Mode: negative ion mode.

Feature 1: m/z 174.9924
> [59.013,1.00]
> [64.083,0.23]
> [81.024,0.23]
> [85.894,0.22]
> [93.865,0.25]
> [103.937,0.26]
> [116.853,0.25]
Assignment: No annotation. RT = 669 s Collision energy 35.

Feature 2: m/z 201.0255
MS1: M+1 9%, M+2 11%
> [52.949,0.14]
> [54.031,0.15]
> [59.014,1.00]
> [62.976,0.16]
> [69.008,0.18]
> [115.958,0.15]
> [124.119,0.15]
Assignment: Unassigned. RT = 669 s Collision energy 35.

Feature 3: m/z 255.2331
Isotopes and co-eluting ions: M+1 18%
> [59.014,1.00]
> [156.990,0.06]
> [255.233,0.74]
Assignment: C16H31O2-; most likely C16H32O2 as [M-H]-. No structure assigned. RT = 670 s Collision energy 35.
Peak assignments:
  59.014 C2H3O2-
  255.233 C16H31O2- (precursor)
Chance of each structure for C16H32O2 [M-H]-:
  Tetradecyl acetate, CCCCCCCCCCCCCCOC(C)=O: 0.15
  tetradecan-2-yl acetate, CCCCCCCCCCCCC(C)OC(C)=O: 0.03
  other: 0.82

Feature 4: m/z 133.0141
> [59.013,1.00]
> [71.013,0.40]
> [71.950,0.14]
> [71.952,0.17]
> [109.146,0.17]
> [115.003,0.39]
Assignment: Ion formula C4H5O5-; adduct and structure open. RT = 670 s Collision energy 35.
Peak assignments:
  59.013 C2H3O2- loss of C2H2O3
  71.013 C3H3O2- loss of CH2O3
  115.003 C4H3O4- loss of H2O

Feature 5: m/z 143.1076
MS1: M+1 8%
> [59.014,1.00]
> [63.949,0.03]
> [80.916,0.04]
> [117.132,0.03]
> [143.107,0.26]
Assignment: Ion formula C8H15O2-; adduct and structure open. RT = 672 s Collision energy 35.
Peak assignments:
  59.014 C2H3O2- loss of C6H12
  143.107 C8H15O2- (precursor)

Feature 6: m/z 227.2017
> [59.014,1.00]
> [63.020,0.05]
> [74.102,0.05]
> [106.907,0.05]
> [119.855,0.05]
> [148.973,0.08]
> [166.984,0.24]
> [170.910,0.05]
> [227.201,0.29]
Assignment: C14H27O2-; most likely C14H28O2 as [M-H]-. No structure assigned. Class: Fatty Acyls. RT = 674 s Collision energy 35.
Peak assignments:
  59.014 C2H3O2-
  227.201 C14H27O2- (precursor)
Chance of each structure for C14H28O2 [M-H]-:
  Dodecyl acetate, CCCCCCCCCCCCOC(C)=O: 0.11
  Myristic acid, CCCCCCCCCCCCCC(=O)O: 0.10
  other: 0.79

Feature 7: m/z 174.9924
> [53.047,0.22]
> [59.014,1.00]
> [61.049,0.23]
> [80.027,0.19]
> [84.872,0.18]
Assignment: Unassigned. RT = 674 s Collision energy 35.

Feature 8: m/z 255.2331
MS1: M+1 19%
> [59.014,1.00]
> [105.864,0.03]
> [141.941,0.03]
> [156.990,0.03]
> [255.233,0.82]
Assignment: C16H31O2-; most likely C16H32O2 as [M-H]-. No structure assigned. RT = 675 s Collision energy 35.
Peak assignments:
  59.014 C2H3O2-
  255.233 C16H31O2- (precursor)
Chance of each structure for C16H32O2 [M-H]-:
  Tetradecyl acetate, CCCCCCCCCCCCCCOC(C)=O: 0.22
  tetradecan-2-yl acetate, CCCCCCCCCCCCC(C)OC(C)=O: 0.04
  other: 0.74

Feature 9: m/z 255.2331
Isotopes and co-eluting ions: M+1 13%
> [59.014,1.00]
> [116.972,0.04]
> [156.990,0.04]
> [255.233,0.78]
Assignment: C16H31O2-; most likely C16H32O2 as [M-H]-. No structure assigned. Class: Fatty Acyls. RT = 679 s Collision energy 35.
Peak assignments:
  59.014 C2H3O2-
  255.233 C16H31O2- (precursor)
Chance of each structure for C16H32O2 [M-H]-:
  Palmitic acid, CCCCCCCCCCCCCCCC(=O)O: 0.30
  Tetradecyl acetate, CCCCCCCCCCCCCCOC(C)=O: 0.07
  other: 0.63

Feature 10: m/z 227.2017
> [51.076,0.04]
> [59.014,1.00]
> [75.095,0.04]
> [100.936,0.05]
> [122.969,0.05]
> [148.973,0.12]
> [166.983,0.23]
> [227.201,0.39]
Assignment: C14H27O2-; most likely C14H28O2 as [M-H]-. No structure assigned. Class: Fatty Acyls. RT = 679 s Collision energy 35.
Peak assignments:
  59.014 C2H3O2-
  227.201 C14H27O2- (precursor)
Chance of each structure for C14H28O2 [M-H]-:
  Dodecyl acetate, CCCCCCCCCCCCOC(C)=O: 0.11
  Myristic acid, CCCCCCCCCCCCCC(=O)O: 0.10
  other: 0.79

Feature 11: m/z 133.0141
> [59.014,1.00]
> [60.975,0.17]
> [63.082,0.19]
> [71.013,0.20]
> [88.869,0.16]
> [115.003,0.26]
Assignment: Ion formula C4H5O5-; adduct and structure open. RT = 682 s Collision energy 35.
Peak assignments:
  59.014 C2H3O2- loss of C2H2O3
  71.013 C3H3O2- loss of CH2O3
  115.003 C4H3O4- loss of H2O

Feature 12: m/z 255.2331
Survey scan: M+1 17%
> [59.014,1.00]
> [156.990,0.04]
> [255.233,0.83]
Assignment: C16H31O2-; most likely C16H32O2 as [M-H]-. No structure assigned. Class: Fatty Acyls. RT = 684 s Collision energy 35.
Peak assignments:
  59.014 C2H3O2-
  255.233 C16H31O2- (precursor)
Chance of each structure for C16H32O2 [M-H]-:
  Palmitic acid, CCCCCCCCCCCCCCCC(=O)O: 0.30
  Tetradecyl acetate, CCCCCCCCCCCCCCOC(C)=O: 0.07
  other: 0.63

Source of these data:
Sample origin: Vibrio cholerae
Acquired on: Thermo Fusion Orbitrap
Run details: material: bacterial cells; strain: N16961 background; method: hilic neg; sample source: Bacterial origin; factor: mutanat
Dataset: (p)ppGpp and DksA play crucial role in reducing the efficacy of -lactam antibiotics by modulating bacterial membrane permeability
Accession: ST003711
